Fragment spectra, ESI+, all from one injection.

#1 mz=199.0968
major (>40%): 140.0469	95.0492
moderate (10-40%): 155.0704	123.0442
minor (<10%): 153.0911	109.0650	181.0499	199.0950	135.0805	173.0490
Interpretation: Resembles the [M+H]+ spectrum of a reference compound (COc1cc(O)c(C(C)=O)cc1OC, m/z 197.0808); the precursor differs by +H2. So [M+H]+ of C10H14O4. Treat the relationship as a lead only. tR 0.9 min.
Fragment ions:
- 95.0492 C6H7O+
- 123.0442 C7H7O2+ loss of C3H8O2
- 140.0469 C7H8O3+•
- 153.0911 C9H13O2+ loss of CH2O2
- 155.0704 C8H11O3+ loss of C2H4O
- 199.0950 C10H15O4+ (precursor)

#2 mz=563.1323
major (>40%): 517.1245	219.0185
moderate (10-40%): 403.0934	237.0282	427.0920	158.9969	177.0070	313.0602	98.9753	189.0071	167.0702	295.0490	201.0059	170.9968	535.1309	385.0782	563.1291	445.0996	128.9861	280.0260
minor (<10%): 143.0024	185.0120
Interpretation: Not annotated. tR 2.2 min.

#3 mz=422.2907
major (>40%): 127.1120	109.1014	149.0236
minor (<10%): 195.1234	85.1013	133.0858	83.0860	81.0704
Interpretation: Ion formula probably C24H40NO5+. Estimated probability 0.86. tR 7.1 min.
Fragment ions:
- 81.0704 C6H9+
- 83.0860 C6H11+
- 85.1013 C6H13+
- 109.1014 C8H13+
- 127.1120 C8H15O+
- 149.0236 C8H5O3+
- 195.1234 C8H19O5+

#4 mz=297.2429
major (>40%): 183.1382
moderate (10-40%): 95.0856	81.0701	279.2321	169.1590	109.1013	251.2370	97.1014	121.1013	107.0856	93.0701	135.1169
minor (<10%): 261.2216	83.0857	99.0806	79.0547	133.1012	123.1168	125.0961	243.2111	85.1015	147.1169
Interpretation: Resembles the [M+H-H2O]+ spectrum of FA 18:2 (m/z 263.2369); the precursor differs by +H2O2. Ion formula C18H33O3+. The link is tentative. tR 6.4 min.
Fragment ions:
- 79.0547 C6H7+
- 81.0701 C6H9+
- 83.0857 C6H11+
- 85.1015 C6H13+
- 93.0701 C7H9+
- 95.0856 C7H11+
- 97.1014 C7H13+
- 99.0806 C6H11O+
- 107.0856 C8H11+
- 109.1013 C8H13+
- 123.1168 C9H15+
- 135.1169 C10H15+
- 147.1169 C11H15+
- 183.1382 C11H19O2+
- 279.2321 C18H31O2+ loss of H2O

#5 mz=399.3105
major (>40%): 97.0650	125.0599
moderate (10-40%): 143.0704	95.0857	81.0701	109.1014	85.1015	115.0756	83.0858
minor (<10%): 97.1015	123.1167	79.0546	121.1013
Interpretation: Ion formula probably C23H43O5+. Estimated probability 0.65. tR 7.7 min.
Fragment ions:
- 79.0546 C6H7+
- 81.0701 C6H9+
- 83.0858 C6H11+
- 85.1015 C6H13+
- 95.0857 C7H11+
- 97.0650 C6H9O+
- 97.1015 C7H13+
- 109.1014 C8H13+
- 115.0756 C6H11O2+
- 123.1167 C9H15+
- 125.0599 C7H9O2+
- 143.0704 C7H11O3+

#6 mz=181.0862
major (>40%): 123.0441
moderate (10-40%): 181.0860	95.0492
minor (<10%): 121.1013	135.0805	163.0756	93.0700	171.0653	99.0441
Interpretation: Level 3: related to the [M+H]+ ion of Vanillin, COc1cc(C=O)ccc1O, with +C2H4 (+28.0313 Da). So [M+H]+ of C10H12O3. The link is tentative. tR 3.1 min.
Fragment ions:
- 93.0700 C7H9+ loss of C3H4O3
- 95.0492 C6H7O+ loss of C4H6O2
- 99.0441 C5H7O2+ loss of C5H6O
- 123.0441 C7H7O2+ loss of C3H6O
- 163.0756 C10H11O2+ loss of H2O
- 181.0860 C10H13O3+ (precursor)

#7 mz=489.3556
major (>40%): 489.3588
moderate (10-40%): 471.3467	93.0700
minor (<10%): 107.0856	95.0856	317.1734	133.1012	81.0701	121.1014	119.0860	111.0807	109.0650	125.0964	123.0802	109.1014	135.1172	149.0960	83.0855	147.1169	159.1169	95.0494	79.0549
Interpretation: Formula only (level 4): ion C30H49O5+; adduct uncertain. tR 5.6 min.
Fragment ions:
- 79.0549 C6H7+
- 81.0701 C6H9+
- 83.0855 C6H11+
- 93.0700 C7H9+
- 95.0494 C6H7O+
- 95.0856 C7H11+
- 107.0856 C8H11+
- 109.0650 C7H9O+
- 109.1014 C8H13+
- 111.0807 C7H11O+
- 119.0860 C9H11+
- 135.1172 C10H15+
- 147.1169 C11H15+
- 149.0960 C10H13O+
- 159.1169 C12H15+
- 471.3467 C30H47O4+ loss of H2O
- 489.3588 C30H49O5+ (precursor)

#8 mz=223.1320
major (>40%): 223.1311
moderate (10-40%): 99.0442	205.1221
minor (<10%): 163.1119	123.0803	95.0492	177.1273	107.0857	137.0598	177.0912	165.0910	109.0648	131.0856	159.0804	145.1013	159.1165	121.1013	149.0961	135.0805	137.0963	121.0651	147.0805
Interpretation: Level 3: related to the [M+H-2H2O]+ ion of Dihydroartemisinin, CC1CCC2C(C)C(O)OC3OC4(C)CCC1C32OO4, with -C2H2 (-26.0157 Da). Ion formula C13H19O3+. The formula is firmer than the structure. tR 3.0 min.
Fragment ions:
- 95.0492 C6H7O+
- 99.0442 C5H7O2+
- 107.0857 C8H11+
- 109.0648 C7H9O+
- 121.0651 C8H9O+
- 131.0856 C10H11+ loss of C3H8O3
- 137.0598 C8H9O2+ loss of C5H10O
- 137.0963 C9H13O+ loss of C4H6O2
- 145.1013 C11H13+ loss of C2H6O3
- 147.0805 C10H11O+ loss of C3H8O2
- 149.0961 C10H13O+ loss of C3H6O2
- 159.1165 C12H15+ loss of CH2O2 + H2O
- 163.1119 C11H15O+ loss of C2H4O2
- 165.0910 C10H13O2+ loss of C3H6O
- 177.1273 C12H17O+ loss of CH2O2
- 205.1221 C13H17O2+ loss of H2O
- 223.1311 C13H19O3+ (precursor)

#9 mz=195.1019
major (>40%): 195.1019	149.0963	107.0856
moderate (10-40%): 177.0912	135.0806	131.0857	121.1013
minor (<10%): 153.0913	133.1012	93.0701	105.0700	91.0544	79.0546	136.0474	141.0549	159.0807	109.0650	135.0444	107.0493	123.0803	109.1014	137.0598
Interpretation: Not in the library, but it fragments like 2-Methyl-3-methoxy-4-phenylbutyric acid (COC(Cc1ccccc1)C(C)C(=O)O) offset by -14.0157 = -CH2. So [M+H]+ of C11H14O3. The scaffold is a hypothesis. tR 1.3 min.
Fragment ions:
- 79.0546 C6H7+
- 91.0544 C7H7+
- 93.0701 C7H9+
- 105.0700 C8H9+ loss of C3H6O3
- 107.0493 C7H7O+ loss of C4H8O2
- 107.0856 C8H11+ loss of C3H4O3
- 131.0857 C10H11+ loss of CH2O2 + H2O
- 135.0444 C8H7O2+ loss of C3H8O
- 149.0963 C10H13O+ loss of CH2O2
- 153.0913 C9H13O2+ loss of C2H2O
- 159.0807 C11H11O+ loss of 2 H2O
- 177.0912 C11H13O2+ loss of H2O
- 195.1019 C11H15O3+ (precursor)

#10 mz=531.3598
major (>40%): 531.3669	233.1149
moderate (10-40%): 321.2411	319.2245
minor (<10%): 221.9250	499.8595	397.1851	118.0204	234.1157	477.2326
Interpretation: Unknown. tR 7.0 min.

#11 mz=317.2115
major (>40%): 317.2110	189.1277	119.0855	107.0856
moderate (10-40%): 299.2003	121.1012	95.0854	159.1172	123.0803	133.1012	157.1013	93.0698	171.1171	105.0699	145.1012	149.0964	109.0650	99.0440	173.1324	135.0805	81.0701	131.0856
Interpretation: Level 3: related to the [M+H]+ ion of Normethandrone, CC1(O)CCC2C3CCC4=CC(=O)CCC4C3CCC21C, with +CO (+27.9949 Da). So [M+H]+ of C20H28O3. Treat the relationship as a lead only. tR 4.8 min.
Fragment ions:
- 81.0701 C6H9+
- 93.0698 C7H9+
- 95.0854 C7H11+
- 105.0699 C8H9+
- 107.0856 C8H11+
- 109.0650 C7H9O+
- 119.0855 C9H11+
- 131.0856 C10H11+
- 145.1012 C11H13+
- 149.0964 C10H13O+
- 157.1013 C12H13+
- 159.1172 C12H15+
- 171.1171 C13H15+
- 173.1324 C13H17+
- 189.1277 C13H17O+
- 299.2003 C20H27O2+ loss of H2O
- 317.2110 C20H29O3+ (precursor)

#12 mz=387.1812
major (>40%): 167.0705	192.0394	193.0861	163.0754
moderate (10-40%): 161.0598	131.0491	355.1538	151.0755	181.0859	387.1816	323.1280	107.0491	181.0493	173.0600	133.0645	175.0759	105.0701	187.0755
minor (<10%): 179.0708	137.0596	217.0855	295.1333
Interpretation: Composition C22H27O6+; not identified further. Estimated probability 0.95. tR 3.0 min.
Fragment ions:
- 105.0701 C8H9+
- 107.0491 C7H7O+
- 131.0491 C9H7O+
- 133.0645 C9H9O+
- 137.0596 C8H9O2+
- 151.0755 C9H11O2+
- 161.0598 C10H9O2+
- 163.0754 C10H11O2+
- 167.0705 C9H11O3+
- 173.0600 C11H9O2+
- 175.0759 C11H11O2+
- 179.0708 C10H11O3+
- 181.0493 C9H9O4+
- 181.0859 C10H13O3+
- 187.0755 C12H11O2+
- 193.0861 C11H13O3+
- 217.0855 C13H13O3+
- 295.1333 C19H19O3+ loss of C3H8O3
- 323.1280 C20H19O4+ loss of C2H8O2
- 355.1538 C21H23O5+ loss of CH4O
- 387.1816 C22H27O6+ (precursor)
Chance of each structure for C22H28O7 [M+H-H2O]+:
- COCC=Cc1ccc(OC(CO)Cc2cc(OC)c(O)c(OC)c2)c(OC)c1 (in silico) (12%)
- COCC=Cc1ccc(OC(COC)C(O)c2ccc(O)c(OC)c2)c(OC)c1 (8%)
- not listed (80%)

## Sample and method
Organism listed for the study: Homo sapiens
MS platform: Q Exactive
Material: surface swab
Setting: house
Extract: ethanol
Project: Homechem LCMS data
